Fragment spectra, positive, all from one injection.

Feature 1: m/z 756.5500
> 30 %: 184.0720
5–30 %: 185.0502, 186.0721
Level 3: PC 34:3 | C42H78NO8P | [M+H]+. Eluted at 1001 s.

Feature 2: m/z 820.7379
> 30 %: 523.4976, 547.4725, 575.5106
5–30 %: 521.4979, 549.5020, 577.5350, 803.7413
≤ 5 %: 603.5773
Composition C51H98NO6+; not identified further. Class: Glycerolipids. Estimated probability 1.00. Eluted at 1640 s.
Peak assignments: 547.4725 = C35H63O4+

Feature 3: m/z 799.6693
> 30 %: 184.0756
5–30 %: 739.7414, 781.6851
C46H92N2O6P+; most likely C46H91N2O6P as [M+H]+. No structure assigned. Estimated probability 0.91. Eluted at 1390 s.
Peak assignments: 184.0756 = C12H10NO+

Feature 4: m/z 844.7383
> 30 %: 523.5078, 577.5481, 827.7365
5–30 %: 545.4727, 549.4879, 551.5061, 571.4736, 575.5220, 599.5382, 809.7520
Composition C53H98NO6+; not identified further. Class: Glycerolipids. Estimated probability 1.00. Eluted at 1630 s.
Peak assignments: 827.7365 = C53H97NO5+•; 599.5382 = C40H71O3+; 575.5220 = C34H71O6+; 571.4736 = C37H63O4+; 549.4879 = C35H65O4+; 523.5078 = C34H67O3+

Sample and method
Instrument: LTQ Velos ETD
Sample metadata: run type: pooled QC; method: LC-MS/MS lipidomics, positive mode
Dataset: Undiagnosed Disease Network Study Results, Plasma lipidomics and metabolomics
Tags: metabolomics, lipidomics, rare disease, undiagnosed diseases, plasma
